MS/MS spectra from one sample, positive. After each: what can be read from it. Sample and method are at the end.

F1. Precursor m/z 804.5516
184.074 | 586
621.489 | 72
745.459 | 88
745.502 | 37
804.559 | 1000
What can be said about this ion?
phosphatidylcholine; PC 38:7; C46H78NO8P; [M+H]+. Sum composition; the individual chains are not resolved. RT 2.3 min.

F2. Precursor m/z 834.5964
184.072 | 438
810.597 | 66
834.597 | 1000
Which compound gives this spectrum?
PC 40:6, C48H84NO8P, [M+H]+; phosphatidylcholine by its class-specific fragments. Only the total of carbons and double bonds is known. RT 2.3 min.
Assigned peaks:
184.072 C5H15NO4P+
834.597 precursor

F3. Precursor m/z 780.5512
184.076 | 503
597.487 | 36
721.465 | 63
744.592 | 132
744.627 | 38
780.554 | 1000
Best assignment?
Ion C44H79NO8P+, likely [M+H]+ of C44H78NO8P; structure open. Likely class: Glycerophospholipids. Estimated probability 0.94. RT 2.4 min.
Assigned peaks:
184.076 C12H10NO+
780.554 precursor

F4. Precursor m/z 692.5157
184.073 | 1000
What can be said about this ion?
Ion C37H75NO8P+, likely [M+H]+ of C37H74NO8P; structure open. Likely class: Glycerophospholipids. Estimated probability 0.99. RT 2.4 min.
Assigned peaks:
184.073 C5H15NO4P+

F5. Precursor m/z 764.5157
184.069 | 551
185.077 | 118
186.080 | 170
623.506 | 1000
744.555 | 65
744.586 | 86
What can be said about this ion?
Lipid PE 36:3 (C41H76NO8P, [M+Na]+); chains and positions are not fixed. Another ion of the same compound would help confirm this. Estimated probability 0.92. RT 2.4 min.
Assigned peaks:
185.077 C7H14NaO4+

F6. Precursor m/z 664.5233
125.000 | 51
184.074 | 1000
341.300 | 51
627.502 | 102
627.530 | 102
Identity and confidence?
[M+H]+ of PC O-28:0, C36H74NO7P (rule-based lipid annotation). RT 2.5 min.
Assigned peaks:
125.000 C2H6O4P+

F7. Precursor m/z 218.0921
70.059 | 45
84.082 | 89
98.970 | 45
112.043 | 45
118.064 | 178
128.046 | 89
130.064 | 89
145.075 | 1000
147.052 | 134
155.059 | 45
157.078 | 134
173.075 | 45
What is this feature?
Ion C11H12N3O2+, likely [M+H]+ of C11H11N3O2; structure open. Estimated probability 0.84. RT 2.6 min.
Assigned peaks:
118.064 C8H8N+
128.046 C4H6N3O2+ (loss of C7H6)
130.064 C9H8N+ (loss of C2H4N2O2)
145.075 C9H9N2+ (loss of C2H3NO2)
155.059 C10H7N2+ (loss of CH5NO2)

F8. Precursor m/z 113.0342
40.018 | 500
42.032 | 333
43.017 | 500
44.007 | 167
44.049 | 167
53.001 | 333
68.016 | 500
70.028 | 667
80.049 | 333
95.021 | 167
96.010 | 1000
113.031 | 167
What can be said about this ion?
Level 2: Uracil | C4H4N2O2 | [M+H]+ | O=c1cc[nH]c(=O)[nH]1 Stereochemistry is not determined. RT 2.6 min.
Assigned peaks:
40.018 C2H2N+ (loss of C2H3NO2)
42.032 C2H4N+ (loss of C2HNO2)
43.017 C2H3O+ (loss of C2H2N2O)
70.028 C3H4NO+ (loss of HNCO)

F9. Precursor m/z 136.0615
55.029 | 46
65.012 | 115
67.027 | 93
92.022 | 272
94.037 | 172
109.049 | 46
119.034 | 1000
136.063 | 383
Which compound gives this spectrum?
Putatively Adenine (C5H5N5, [M+H]+): Nc1ncnc2[nH]cnc12. Class: Organoheterocyclic compounds / Imidazopyrimidines. RT 2.6 min.
Assigned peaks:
55.029 C2H3N2+ (loss of C3H3N3)
109.049 C4H5N4+ (loss of HCN)
119.034 C5H3N4+ (loss of NH3)
136.063 precursor

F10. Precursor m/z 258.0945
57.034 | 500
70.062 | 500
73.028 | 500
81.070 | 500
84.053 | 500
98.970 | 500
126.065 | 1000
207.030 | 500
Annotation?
Ion C9H17NNaO6+, likely [M+Na]+ of C9H17NO6; structure open. Likely class: Organooxygen compounds. Another ion of the same compound would help confirm this. Estimated probability 0.91. RT 2.6 min.
Assigned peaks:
57.034 C3H5O+
73.028 C3H5O2+
81.070 C6H9+

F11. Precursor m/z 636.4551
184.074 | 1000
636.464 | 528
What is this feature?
phosphatidylcholine; PC 25:0; C33H66NO8P; [M+H]+. RT 2.6 min.

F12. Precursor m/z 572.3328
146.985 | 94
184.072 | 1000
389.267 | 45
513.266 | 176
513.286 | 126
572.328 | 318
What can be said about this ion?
The ion is C27H52NNaO8P+. Likely class: Glycerophospholipids. Estimated probability 0.96. RT 2.7 min.
Assigned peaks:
146.985 C4H4O4P+
572.328 precursor

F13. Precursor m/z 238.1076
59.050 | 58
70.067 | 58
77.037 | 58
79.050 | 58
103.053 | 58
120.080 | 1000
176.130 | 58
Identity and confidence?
Ion C12H16NO4+, likely [M+H]+ of C12H15NO4; structure open. Likely class: Carboxylic acids and derivatives. Estimated probability 0.98. RT 2.7 min.
Assigned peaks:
59.050 C3H7O+
103.053 C8H7+
120.080 C8H10N+

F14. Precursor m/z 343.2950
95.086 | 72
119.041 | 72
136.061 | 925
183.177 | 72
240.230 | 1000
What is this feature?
The ion is C19H39N2O3+. Likely class: Carboxylic acids and derivatives. Estimated probability 0.90. RT 2.8 min.
Assigned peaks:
95.086 C7H11+
240.230 C15H30NO+

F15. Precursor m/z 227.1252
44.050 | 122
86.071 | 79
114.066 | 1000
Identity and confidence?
The ion is C8H15N6O2+. Estimated probability 0.96. RT 2.8 min.
Assigned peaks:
44.050 C2H6N+
86.071 C3H8N3+
114.066 C4H8N3O+

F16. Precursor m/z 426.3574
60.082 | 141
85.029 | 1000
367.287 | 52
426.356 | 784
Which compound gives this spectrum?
The ion is C25H48NO4+. Likely class: Fatty Acyls. Estimated probability 1.00. RT 2.8 min.
Assigned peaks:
60.082 C3H10N+
85.029 C4H5O2+
426.356 precursor

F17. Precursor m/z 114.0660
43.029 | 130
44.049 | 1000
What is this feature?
The ion is C4H8N3O+. May be an in-source fragment. Estimated probability 1.00. RT 2.8 min.
Assigned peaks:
44.049 C2H6N+ (loss of C2H2N2O)

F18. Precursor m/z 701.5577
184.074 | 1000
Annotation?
Lipid SM 34:2;O2 (C39H77N2O6P, [M+H]+); chains and positions are not fixed. Estimated probability 0.99. RT 2.8 min.

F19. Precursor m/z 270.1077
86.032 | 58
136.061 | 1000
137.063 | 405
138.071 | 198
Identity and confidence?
Unassigned. RT 2.8 min.

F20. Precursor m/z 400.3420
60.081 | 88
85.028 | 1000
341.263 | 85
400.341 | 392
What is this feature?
The ion is C23H46NO4+. Likely class: Fatty Acyls. Estimated probability 1.00. RT 2.8 min.
Assigned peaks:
60.081 C3H10N+
85.028 C4H5O2+
400.341 precursor

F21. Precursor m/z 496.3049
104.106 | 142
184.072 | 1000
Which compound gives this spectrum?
Lipid PC 15:0 (C23H46NO8P, [M+H]+); chains and positions are not fixed. Estimated probability 0.91. RT 2.8 min.
Assigned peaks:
104.106 C5H14NO+
184.072 C5H15NO4P+

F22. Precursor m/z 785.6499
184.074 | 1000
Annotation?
[M+H]+ of SM 40:2;O2, C45H89N2O6P (rule-based lipid annotation). RT 2.9 min.

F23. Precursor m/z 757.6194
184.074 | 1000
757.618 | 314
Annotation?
Level 3: SM 38:2;O2 | C43H85N2O6P | [M+H]+. RT 2.9 min.

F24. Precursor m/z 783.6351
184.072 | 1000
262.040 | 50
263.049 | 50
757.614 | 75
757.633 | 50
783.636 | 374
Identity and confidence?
Fragments are those of a sphingomyelin. Mass fits SM 40:3;O2, C45H87N2O6P, as [M+H]+. Only the total of carbons and double bonds is known. RT 2.9 min.
Assigned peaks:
184.072 C5H15NO4P+
783.636 precursor

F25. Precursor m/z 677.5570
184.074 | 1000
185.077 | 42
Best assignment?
Fragments are those of a sphingomyelin. Mass fits SM 32:0;O2, C37H77N2O6P, as [M+H]+. Only the total of carbons and double bonds is known. RT 2.9 min.

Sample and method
Source: Homo sapiens
Instrument: ABI Sciex 6600 TripleTOF
Study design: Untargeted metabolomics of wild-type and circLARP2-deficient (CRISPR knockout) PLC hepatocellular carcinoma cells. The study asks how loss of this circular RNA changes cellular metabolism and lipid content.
Genotype: wild type
Material: Cultured cells
Strain: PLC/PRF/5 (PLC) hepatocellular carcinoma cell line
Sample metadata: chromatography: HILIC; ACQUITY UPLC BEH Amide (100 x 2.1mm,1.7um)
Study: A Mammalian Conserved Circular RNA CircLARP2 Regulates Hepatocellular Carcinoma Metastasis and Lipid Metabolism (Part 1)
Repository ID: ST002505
